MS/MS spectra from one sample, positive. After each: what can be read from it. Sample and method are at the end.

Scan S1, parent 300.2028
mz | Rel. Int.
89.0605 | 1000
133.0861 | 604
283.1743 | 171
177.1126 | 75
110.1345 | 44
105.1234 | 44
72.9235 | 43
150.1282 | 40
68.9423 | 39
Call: Hexaethylene glycol, OCCOCCOCCOCCOCCOCCO; C12H26O7, [M+NH4]+. No standard was run. Class: Organooxygen compounds. Observed at 11.5 min.
Possible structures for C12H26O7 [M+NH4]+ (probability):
- Hexaethylene glycol, OCCOCCOCCOCCOCCOCCO 0.93
- not listed 0.07

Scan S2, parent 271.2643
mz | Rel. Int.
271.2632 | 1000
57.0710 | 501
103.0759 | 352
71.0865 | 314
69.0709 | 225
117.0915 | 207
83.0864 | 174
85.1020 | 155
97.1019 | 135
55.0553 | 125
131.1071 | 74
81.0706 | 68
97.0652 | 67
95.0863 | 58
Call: Ion C17H35O2+, likely [M+H]+ of C17H34O2; structure open. Observed at 11.6 min.
Possible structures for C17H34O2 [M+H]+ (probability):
- Methyl hexadecanoate, CCCCCCCCCCCCCCCC(=O)OC 0.38
- not listed 0.62

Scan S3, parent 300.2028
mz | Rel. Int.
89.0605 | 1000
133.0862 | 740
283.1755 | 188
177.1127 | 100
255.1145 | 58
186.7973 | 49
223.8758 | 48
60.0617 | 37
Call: Hexaethylene glycol, OCCOCCOCCOCCOCCOCCO; C12H26O7, [M+NH4]+. No standard was run. Observed at 11.5 min.
Possible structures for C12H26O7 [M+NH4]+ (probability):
- Hexaethylene glycol, OCCOCCOCCOCCOCCOCCO 0.93
- not listed 0.07

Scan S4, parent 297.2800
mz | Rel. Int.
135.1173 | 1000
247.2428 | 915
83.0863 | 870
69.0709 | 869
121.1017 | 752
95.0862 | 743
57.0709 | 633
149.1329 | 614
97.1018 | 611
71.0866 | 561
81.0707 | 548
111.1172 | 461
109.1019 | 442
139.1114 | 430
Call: Composition C19H37O2+; not identified further. Class: Fatty Acyls. Observed at 11.5 min.

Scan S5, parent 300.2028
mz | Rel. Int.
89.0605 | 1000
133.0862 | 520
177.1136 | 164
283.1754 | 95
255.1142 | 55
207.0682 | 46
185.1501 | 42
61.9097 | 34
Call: Hexaethylene glycol, OCCOCCOCCOCCOCCOCCO; C12H26O7, [M+NH4]+. No standard was run. Class: Organooxygen compounds. Observed at 11.4 min.
Possible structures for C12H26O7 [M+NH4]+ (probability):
- Hexaethylene glycol, OCCOCCOCCOCCOCCOCCO 0.92
- not listed 0.08

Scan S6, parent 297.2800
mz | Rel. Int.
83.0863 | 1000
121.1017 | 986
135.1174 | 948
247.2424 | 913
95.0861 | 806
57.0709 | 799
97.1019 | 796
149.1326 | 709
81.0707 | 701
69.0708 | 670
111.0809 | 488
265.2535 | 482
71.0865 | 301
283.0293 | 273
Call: Composition C19H37O2+; not identified further. Observed at 11.5 min.

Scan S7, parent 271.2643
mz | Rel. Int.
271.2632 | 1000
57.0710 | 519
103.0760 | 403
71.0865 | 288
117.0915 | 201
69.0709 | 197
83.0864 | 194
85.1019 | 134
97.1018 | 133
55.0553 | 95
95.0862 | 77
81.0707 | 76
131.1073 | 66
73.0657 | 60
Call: Ion C17H35O2+, likely [M+H]+ of C17H34O2; structure open. Observed at 11.5 min.
Possible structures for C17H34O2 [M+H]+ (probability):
- Methyl hexadecanoate, CCCCCCCCCCCCCCCC(=O)OC 0.38
- not listed 0.62

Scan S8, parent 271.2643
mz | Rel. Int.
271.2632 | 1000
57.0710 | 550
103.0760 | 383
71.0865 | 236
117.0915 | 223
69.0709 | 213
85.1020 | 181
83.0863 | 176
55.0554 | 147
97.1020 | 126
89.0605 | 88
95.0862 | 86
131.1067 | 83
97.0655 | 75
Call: Ion C17H35O2+, likely [M+H]+ of C17H34O2; structure open. Observed at 11.5 min.
Possible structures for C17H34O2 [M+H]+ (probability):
- Methyl hexadecanoate, CCCCCCCCCCCCCCCC(=O)OC 0.38
- not listed 0.62

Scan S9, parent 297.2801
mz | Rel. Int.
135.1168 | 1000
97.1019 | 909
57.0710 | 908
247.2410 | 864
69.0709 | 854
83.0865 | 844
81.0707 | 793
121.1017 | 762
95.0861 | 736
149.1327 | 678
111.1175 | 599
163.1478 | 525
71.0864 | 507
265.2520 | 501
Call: Composition C19H37O2+; not identified further. Class: Fatty Acyls. Observed at 11.5 min.

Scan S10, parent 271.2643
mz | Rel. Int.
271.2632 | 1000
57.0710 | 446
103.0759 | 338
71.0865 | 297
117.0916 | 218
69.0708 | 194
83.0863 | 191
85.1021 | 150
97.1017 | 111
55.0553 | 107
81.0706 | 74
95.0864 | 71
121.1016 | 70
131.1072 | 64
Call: Ion C17H35O2+, likely [M+H]+ of C17H34O2; structure open. Class: Fatty Acyls. Observed at 11.5 min.
Possible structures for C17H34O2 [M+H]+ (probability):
- Methyl hexadecanoate, CCCCCCCCCCCCCCCC(=O)OC 0.38
- not listed 0.62

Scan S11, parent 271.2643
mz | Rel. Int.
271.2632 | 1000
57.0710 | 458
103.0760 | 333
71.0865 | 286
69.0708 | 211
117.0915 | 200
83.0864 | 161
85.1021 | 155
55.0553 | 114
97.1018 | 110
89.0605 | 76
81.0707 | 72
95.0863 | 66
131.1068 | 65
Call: Ion C17H35O2+, likely [M+H]+ of C17H34O2; structure open. Observed at 11.5 min.
Possible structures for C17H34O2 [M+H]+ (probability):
- Methyl hexadecanoate, CCCCCCCCCCCCCCCC(=O)OC 0.38
- not listed 0.62

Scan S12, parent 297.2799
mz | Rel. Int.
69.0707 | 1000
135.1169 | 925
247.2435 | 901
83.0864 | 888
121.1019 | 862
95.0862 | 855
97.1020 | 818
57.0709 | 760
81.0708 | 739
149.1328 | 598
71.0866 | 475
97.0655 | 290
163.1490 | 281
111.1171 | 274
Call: Composition C19H37O2+; not identified further. Observed at 11.4 min.

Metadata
Organism or sample type: Streptomyces coelicolor
Instrument: Diones UltiMate 3000
Preparation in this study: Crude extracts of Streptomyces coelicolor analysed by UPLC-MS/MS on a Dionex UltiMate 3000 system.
Title: Streptomyces data August 2019
